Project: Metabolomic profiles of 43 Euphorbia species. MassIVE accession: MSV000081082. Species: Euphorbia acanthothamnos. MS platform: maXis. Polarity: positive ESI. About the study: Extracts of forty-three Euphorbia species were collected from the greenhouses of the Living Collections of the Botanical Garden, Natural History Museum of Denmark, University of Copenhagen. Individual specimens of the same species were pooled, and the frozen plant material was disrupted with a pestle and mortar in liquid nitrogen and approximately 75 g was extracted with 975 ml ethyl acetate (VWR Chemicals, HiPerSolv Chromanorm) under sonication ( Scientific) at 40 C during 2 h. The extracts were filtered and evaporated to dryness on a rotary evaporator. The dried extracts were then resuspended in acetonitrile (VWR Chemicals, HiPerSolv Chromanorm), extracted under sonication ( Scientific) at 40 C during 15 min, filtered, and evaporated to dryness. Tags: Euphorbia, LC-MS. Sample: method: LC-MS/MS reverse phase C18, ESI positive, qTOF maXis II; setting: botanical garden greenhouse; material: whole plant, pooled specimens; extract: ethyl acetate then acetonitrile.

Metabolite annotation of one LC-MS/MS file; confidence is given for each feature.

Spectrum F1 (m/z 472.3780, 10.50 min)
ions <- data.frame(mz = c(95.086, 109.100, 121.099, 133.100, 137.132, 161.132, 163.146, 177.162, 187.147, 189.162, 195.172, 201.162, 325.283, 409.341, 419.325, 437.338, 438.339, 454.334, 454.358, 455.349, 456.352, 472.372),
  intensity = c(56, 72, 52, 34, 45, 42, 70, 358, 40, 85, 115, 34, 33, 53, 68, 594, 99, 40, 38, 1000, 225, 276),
  label = c("C7H11+", "C8H13+", NA, NA, "C10H17+", NA, "C12H19+", NA, NA, NA, "C13H23O+", NA, NA, NA, NA, "C30H45O2+ loss of H2O + NH3", NA, NA, NA, "C30H47O3+ loss of NH3", NA, "precursor"))
Annotation: Likely formula C30H46O3 ([M+NH4]+, ion C30H50NO3+).

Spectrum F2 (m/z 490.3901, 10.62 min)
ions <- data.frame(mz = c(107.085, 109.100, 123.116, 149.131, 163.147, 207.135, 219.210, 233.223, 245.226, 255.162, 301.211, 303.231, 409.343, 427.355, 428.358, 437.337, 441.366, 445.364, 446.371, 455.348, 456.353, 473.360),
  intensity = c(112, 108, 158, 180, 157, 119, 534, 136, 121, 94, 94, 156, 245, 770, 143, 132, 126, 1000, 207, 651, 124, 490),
  label = c("C8H11+", "C8H13+", "C9H15+", "C11H17+", "C12H19+", NA, "C16H27+", NA, NA, NA, NA, "C20H31O2+", "C29H45O+ loss of CH7NO3", "C29H47O2+ loss of CH5NO2", NA, "C30H45O2+ loss of 2 H2O + NH3", NA, "C29H49O3+ loss of CH3NO", "C29H50O3+•", "C30H47O3+ loss of H2O + NH3", NA, "C30H49O4+ loss of NH3"))
Annotation: The ion is C30H52NO4+.

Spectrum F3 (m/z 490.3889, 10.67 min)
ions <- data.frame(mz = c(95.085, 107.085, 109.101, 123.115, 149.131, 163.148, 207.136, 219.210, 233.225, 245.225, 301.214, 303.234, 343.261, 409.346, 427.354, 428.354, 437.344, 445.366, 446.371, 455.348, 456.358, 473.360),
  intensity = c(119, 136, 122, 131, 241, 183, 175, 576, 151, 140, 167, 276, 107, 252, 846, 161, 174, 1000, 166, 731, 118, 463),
  label = c("C7H11+", "C8H11+", "C8H13+", "C9H15+", "C11H17+", "C12H19+", "C13H19O2+", "C16H27+", "C17H29+", "C18H29+", "C20H29O2+", NA, "C23H35O2+", NA, "C29H47O2+ loss of CH5NO2", NA, NA, "C29H49O3+ loss of CH3NO", NA, "C30H47O3+ loss of H2O + NH3", "C30H48O3+•", "C30H49O4+ loss of NH3"))
Annotation: The ion is C30H52NO4+.

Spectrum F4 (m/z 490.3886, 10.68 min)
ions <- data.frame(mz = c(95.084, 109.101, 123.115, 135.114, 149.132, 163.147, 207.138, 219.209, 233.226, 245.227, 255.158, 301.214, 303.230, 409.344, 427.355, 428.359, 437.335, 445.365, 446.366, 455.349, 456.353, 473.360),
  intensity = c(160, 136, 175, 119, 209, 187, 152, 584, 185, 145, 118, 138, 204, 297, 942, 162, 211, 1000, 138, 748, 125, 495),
  label = c(NA, "C8H13+", "C9H15+", NA, "C11H17+", "C12H19+", "C13H19O2+", "C16H27+", "C17H29+", NA, "C14H23O4+", "C20H29O2+", "C20H31O2+", "C29H45O+ loss of CH7NO3", "C29H47O2+ loss of CH5NO2", NA, NA, "C29H49O3+ loss of CH3NO", NA, "C30H47O3+ loss of H2O + NH3", NA, "C30H49O4+ loss of NH3"))
Annotation: The ion is C30H52NO4+.

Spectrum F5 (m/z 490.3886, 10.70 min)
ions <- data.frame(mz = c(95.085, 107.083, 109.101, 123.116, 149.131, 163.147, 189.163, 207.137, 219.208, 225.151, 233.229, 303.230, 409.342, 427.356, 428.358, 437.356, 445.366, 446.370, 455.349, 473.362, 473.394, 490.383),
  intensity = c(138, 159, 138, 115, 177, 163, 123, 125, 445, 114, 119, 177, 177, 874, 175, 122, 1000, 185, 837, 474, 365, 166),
  label = c("C7H11+", NA, "C8H13+", "C9H15+", "C11H17+", "C12H19+", "C14H21+", "C13H19O2+", "C16H27+", NA, NA, "C20H31O2+", "C29H45O+ loss of CH7NO3", "C29H47O2+ loss of CH5NO2", NA, NA, "C29H49O3+ loss of CH3NO", NA, "C30H47O3+ loss of H2O + NH3", "C30H49O4+ loss of NH3", NA, "precursor"))
Annotation: The ion is C30H52NO4+.

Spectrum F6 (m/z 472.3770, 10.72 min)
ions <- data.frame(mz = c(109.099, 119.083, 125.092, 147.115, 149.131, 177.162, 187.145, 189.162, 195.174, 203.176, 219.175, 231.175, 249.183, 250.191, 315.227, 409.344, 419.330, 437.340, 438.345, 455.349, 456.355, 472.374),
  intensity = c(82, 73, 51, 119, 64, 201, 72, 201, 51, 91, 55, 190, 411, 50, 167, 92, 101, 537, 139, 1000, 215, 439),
  label = c("C8H13+", NA, NA, "C11H15+", "C11H17+", "C13H21+", NA, "C14H21+", "C13H23O+", NA, NA, NA, "C16H25O2+", NA, NA, "C29H45O+ loss of CH5NO2", "C30H43O+ loss of 2 H2O + NH3", "C30H45O2+ loss of H2O + NH3", NA, "C30H47O3+ loss of NH3", NA, "precursor"))
Annotation: The ion is C30H50NO3+.

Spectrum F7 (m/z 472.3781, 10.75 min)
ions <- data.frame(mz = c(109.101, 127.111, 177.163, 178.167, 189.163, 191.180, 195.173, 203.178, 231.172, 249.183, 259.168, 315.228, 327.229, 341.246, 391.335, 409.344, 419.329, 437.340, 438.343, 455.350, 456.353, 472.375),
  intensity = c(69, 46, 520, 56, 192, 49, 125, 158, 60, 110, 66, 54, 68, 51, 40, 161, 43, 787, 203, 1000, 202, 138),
  label = c("C8H13+", "C8H15O+", "C13H21+", NA, "C14H21+", NA, "C13H23O+", "C15H23+", "C16H23O+", "C16H25O2+", "C17H23O2+", NA, "C22H31O2+", "C23H33O2+", "C29H43+ loss of CH7NO3", "C29H45O+ loss of CH5NO2", "C30H43O+ loss of 2 H2O + NH3", "C30H45O2+ loss of H2O + NH3", NA, "C30H47O3+ loss of NH3", NA, "precursor"))
Annotation: The ion is C30H50NO3+.

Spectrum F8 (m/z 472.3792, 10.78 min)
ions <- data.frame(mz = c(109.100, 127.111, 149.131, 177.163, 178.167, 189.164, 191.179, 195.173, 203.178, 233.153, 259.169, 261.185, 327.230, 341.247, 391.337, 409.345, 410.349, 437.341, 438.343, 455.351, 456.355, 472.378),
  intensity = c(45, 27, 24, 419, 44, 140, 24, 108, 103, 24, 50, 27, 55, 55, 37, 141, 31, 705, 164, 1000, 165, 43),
  label = c("C8H13+", NA, NA, "C13H21+", NA, NA, NA, "C13H23O+", "C15H23+", NA, NA, NA, "C22H31O2+", "C23H33O2+", NA, "C29H45O+ loss of CH5NO2", NA, NA, NA, "C30H47O3+ loss of NH3", NA, "precursor"))
Annotation: Likely formula C30H46O3 ([M+NH4]+, ion C30H50NO3+).

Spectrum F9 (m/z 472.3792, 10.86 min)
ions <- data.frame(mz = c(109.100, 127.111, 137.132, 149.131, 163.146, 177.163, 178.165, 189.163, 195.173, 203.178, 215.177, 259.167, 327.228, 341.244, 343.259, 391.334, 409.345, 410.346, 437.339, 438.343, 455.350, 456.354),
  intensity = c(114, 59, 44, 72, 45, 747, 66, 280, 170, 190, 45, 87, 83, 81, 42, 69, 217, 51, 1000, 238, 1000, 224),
  label = c("C8H13+", "C8H15O+", "C10H17+", "C11H17+", "C12H19+", "C13H21+", NA, "C14H21+", "C13H23O+", "C15H23+", "C16H23+", "C17H23O2+", NA, "C23H33O2+", NA, "C29H43+ loss of CH7NO3", "C29H45O+ loss of CH5NO2", NA, "C30H45O2+ loss of H2O + NH3", NA, "C30H47O3+ loss of NH3", NA))
Annotation: Likely formula C30H46O3 ([M+NH4]+, ion C30H50NO3+).

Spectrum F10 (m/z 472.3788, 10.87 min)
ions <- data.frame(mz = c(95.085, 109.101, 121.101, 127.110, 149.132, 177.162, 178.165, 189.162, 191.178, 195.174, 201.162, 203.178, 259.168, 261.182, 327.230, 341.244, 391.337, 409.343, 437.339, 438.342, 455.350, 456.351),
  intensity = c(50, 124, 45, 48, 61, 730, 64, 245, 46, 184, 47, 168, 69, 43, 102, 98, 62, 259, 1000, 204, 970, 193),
  label = c("C7H11+", "C8H13+", NA, NA, "C11H17+", "C13H21+", NA, "C14H21+", "C14H23+", "C13H23O+", "C15H21+", "C15H23+", "C17H23O2+", NA, "C22H31O2+", "C23H33O2+", NA, "C29H45O+ loss of CH5NO2", "C30H45O2+ loss of H2O + NH3", NA, "C30H47O3+ loss of NH3", NA))
Annotation: Likely formula C30H46O3 ([M+NH4]+, ion C30H50NO3+).

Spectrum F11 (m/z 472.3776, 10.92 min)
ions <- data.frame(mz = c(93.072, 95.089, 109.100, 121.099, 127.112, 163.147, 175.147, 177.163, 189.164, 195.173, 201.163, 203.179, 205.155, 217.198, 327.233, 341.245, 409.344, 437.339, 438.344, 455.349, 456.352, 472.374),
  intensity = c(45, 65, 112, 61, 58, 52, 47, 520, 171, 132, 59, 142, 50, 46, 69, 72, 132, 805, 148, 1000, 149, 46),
  label = c(NA, NA, "C8H13+", NA, "C8H15O+", "C12H19+", "C13H19+", "C13H21+", NA, "C13H23O+", "C15H21+", NA, NA, NA, NA, "C23H33O2+", "C29H45O+ loss of CH5NO2", "C30H45O2+ loss of H2O + NH3", NA, "C30H47O3+ loss of NH3", NA, "precursor"))
Annotation: Likely formula C30H46O3 ([M+NH4]+, ion C30H50NO3+).

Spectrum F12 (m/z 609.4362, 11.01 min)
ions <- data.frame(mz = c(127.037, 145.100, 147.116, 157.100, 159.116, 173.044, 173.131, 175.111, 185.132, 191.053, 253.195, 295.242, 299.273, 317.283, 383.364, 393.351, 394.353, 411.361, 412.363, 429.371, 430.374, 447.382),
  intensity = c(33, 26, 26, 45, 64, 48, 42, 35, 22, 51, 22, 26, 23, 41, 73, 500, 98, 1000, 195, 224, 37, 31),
  label = c(NA, NA, NA, "C12H13+", "C12H15+", "C7H9O5+", "C13H17+", NA, NA, "C7H11O6+", NA, NA, NA, "C22H37O+", "C28H47+", NA, NA, "C29H47O+", NA, "C29H49O2+", NA, NA))
Annotation: Likely formula C35H60O8 ([M+H]+, ion C35H61O8+). Class: Steroids and steroid derivatives.

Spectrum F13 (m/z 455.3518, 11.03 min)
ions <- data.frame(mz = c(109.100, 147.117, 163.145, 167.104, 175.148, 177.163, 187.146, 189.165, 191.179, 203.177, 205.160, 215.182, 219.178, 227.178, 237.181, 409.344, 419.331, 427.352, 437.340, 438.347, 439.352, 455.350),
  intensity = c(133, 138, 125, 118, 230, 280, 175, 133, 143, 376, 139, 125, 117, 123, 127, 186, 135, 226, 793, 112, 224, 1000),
  label = c("C8H13+", "C11H15+", NA, NA, NA, "C13H21+", "C14H19+", NA, NA, "C15H23+", NA, NA, NA, "C17H23+", NA, "C29H45O+ loss of CH2O2", NA, "C29H47O2+ loss of CO", "C30H45O2+ loss of H2O", "C30H46O2+•", NA, "precursor"))
Annotation: The ion is C30H47O3+.

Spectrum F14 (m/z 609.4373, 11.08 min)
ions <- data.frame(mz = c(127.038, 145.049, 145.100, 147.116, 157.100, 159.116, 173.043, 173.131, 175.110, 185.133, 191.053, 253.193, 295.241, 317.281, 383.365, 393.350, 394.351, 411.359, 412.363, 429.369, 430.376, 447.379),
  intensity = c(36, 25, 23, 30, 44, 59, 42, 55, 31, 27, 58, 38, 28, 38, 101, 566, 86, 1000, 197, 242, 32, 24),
  label = c(NA, NA, NA, NA, "C12H13+", "C12H15+", "C7H9O5+", "C13H17+", NA, NA, NA, NA, NA, NA, "C28H47+", NA, NA, "C29H47O+", NA, "C29H49O2+", NA, NA))
Annotation: Likely formula C35H60O8 ([M+H]+, ion C35H61O8+). Class: Steroids and steroid derivatives.

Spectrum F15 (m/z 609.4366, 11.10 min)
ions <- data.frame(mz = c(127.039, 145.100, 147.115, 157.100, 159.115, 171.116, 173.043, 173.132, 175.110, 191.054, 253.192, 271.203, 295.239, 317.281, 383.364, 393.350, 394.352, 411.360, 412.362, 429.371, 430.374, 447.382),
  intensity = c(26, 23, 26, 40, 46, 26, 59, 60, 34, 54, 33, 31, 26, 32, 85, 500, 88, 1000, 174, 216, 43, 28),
  label = c(NA, NA, NA, NA, "C12H15+", NA, "C7H9O5+", "C13H17+", NA, "C7H11O6+", NA, NA, NA, NA, "C28H47+", NA, NA, "C29H47O+", NA, "C29H49O2+", NA, NA))
Annotation: Likely formula C35H60O8 ([M+H]+, ion C35H61O8+). Class: Steroids and steroid derivatives.

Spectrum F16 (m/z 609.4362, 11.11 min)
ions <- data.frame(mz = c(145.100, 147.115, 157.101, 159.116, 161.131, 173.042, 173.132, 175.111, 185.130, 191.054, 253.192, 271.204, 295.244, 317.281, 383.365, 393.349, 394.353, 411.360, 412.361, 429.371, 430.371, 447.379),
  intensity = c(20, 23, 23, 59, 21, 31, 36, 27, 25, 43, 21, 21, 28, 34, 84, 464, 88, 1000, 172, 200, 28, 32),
  label = c(NA, NA, NA, "C12H15+", NA, NA, NA, NA, NA, "C7H11O6+", NA, NA, NA, NA, "C28H47+", NA, NA, "C29H47O+", NA, "C29H49O2+", NA, NA))
Annotation: Likely formula C35H60O8 ([M+H]+, ion C35H61O8+). Class: Steroids and steroid derivatives.

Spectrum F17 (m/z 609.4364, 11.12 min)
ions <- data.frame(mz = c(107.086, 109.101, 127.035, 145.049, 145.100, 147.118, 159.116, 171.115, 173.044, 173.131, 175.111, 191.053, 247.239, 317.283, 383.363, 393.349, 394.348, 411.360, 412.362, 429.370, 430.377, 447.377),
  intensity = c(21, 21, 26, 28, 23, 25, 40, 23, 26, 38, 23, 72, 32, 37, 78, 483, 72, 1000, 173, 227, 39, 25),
  label = c(NA, NA, NA, NA, NA, NA, NA, NA, NA, NA, NA, NA, NA, NA, "C28H47+", NA, NA, "C29H47O+", NA, "C29H49O2+", NA, NA))
Annotation: Likely formula C35H60O8 ([M+H]+, ion C35H61O8+). Class: Steroids and steroid derivatives.

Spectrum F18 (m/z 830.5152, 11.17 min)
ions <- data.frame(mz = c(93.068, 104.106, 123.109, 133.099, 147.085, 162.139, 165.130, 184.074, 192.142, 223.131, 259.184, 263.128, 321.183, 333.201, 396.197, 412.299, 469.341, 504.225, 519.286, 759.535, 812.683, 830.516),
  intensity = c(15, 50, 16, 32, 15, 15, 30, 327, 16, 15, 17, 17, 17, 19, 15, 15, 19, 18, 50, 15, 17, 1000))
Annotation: Unknown.

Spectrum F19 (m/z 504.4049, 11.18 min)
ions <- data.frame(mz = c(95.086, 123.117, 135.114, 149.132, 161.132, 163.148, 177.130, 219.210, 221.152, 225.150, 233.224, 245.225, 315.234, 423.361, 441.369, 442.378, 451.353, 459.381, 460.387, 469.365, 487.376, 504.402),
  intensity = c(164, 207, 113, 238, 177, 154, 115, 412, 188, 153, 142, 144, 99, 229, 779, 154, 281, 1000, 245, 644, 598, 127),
  label = c("C7H11+", NA, NA, "C11H17+", NA, "C12H19+", NA, NA, "C14H21O2+", "C16H19N+•", "C17H29+", "C18H29+", NA, "C30H47O+ loss of CH7NO3", "C30H49O2+ loss of CH5NO2", "C30H50O2+•", "C31H47O2+ loss of 2 H2O + NH3", "C30H51O3+ loss of CH3NO", NA, "C31H49O3+ loss of H2O + NH3", "C31H51O4+ loss of NH3", "precursor"))
Annotation: The ion is C31H54NO4+.

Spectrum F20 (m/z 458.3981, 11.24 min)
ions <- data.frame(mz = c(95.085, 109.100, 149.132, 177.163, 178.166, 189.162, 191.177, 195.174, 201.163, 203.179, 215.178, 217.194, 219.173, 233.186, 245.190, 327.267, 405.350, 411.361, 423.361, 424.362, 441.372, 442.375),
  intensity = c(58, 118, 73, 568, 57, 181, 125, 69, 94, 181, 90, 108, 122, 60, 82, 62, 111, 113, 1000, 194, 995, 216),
  label = c("C7H11+", "C8H13+", "C11H17+", "C13H21+", NA, "C14H21+", "C14H23+", NA, "C15H21+", "C15H23+", "C16H23+", "C16H25+", "C15H23O+", NA, NA, "C23H35O+", "C30H45+ loss of 2 H2O + NH3", "C29H47O+ loss of CH5NO", "C30H47O+ loss of H2O + NH3", NA, "C30H49O2+ loss of NH3", NA))
Annotation: The ion is C30H52NO2+.

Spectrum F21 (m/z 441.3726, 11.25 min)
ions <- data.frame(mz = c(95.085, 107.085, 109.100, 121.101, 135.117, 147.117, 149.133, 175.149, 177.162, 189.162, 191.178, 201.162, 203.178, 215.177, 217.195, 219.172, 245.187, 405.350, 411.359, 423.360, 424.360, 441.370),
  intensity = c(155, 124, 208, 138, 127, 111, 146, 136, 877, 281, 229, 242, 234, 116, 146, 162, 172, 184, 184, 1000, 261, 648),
  label = c("C7H11+", "C8H11+", "C8H13+", NA, "C10H15+", "C11H15+", NA, NA, "C13H21+", "C14H21+", "C14H23+", "C15H21+", "C15H23+", "C16H23+", NA, "C15H23O+", "C17H25O+", "C30H45+ loss of 2 H2O", "C29H47O+ loss of CH2O", "C30H47O+ loss of H2O", NA, "precursor"))
Annotation: The ion is C30H49O2+. Co-elutes with F20, which gives this ion as a fragment: possibly formed in the source.

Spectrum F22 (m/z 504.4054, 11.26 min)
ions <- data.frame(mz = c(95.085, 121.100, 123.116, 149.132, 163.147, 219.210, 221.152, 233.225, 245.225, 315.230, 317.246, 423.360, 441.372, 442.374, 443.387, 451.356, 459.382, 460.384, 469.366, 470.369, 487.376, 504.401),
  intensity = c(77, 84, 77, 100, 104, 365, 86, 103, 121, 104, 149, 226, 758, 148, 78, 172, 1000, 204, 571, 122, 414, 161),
  label = c("C7H11+", NA, "C9H15+", "C11H17+", "C12H19+", "C16H27+", "C14H21O2+", "C17H29+", "C18H29+", "C21H31O2+", "C21H33O2+", "C30H47O+ loss of CH7NO3", NA, NA, "C30H51O2+ loss of CH3NO2", "C31H47O2+ loss of 2 H2O + NH3", "C30H51O3+ loss of CH3NO", NA, "C31H49O3+ loss of H2O + NH3", NA, "C31H51O4+ loss of NH3", "precursor"))
Annotation: The ion is C31H54NO4+.

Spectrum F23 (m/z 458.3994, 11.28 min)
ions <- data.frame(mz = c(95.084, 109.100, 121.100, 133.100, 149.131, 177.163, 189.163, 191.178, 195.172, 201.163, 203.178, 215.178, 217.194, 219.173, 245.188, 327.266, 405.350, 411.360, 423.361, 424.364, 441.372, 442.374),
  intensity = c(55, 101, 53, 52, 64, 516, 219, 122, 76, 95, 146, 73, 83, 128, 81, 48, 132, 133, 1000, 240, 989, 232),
  label = c("C7H11+", "C8H13+", NA, "C10H13+", "C11H17+", "C13H21+", "C14H21+", "C14H23+", "C13H23O+", "C15H21+", "C15H23+", "C16H23+", "C16H25+", "C15H23O+", "C17H25O+", "C23H35O+", "C30H45+ loss of 2 H2O + NH3", "C29H47O+ loss of CH5NO", "C30H47O+ loss of H2O + NH3", NA, NA, NA))
Annotation: Likely formula C30H48O2 ([M+NH4]+, ion C30H52NO2+).

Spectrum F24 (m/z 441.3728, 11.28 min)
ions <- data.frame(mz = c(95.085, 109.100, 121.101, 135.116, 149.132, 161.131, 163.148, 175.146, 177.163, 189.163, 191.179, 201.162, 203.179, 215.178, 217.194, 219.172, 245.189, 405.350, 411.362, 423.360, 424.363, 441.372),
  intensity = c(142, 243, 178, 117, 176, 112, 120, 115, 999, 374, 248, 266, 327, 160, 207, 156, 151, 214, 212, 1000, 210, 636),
  label = c("C7H11+", "C8H13+", NA, "C10H15+", "C11H17+", NA, "C12H19+", "C13H19+", "C13H21+", "C14H21+", "C14H23+", "C15H21+", "C15H23+", "C16H23+", "C16H25+", "C15H23O+", "C17H25O+", "C30H45+ loss of 2 H2O", NA, "C30H47O+ loss of H2O", NA, "precursor"))
Annotation: The ion is C30H49O2+. Co-elutes with F20, which gives this ion as a fragment: possibly formed in the source.

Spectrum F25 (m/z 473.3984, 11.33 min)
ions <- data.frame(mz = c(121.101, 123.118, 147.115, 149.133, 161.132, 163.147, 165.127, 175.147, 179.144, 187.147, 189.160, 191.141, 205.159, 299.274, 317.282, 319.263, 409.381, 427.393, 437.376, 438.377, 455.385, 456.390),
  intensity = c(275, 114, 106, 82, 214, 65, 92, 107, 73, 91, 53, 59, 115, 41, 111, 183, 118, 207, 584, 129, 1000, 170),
  label = c(NA, NA, "C11H15+", NA, NA, "C12H19+", "C11H17O+", "C13H19+", NA, "C14H19+", NA, NA, NA, NA, "C22H37O+", NA, "C30H49+ loss of CH2O2 + H2O", NA, "C31H49O+ loss of 2 H2O", NA, "C31H51O2+ loss of H2O", NA))
Annotation: Likely formula C31H52O3 ([M+H]+, ion C31H53O3+).
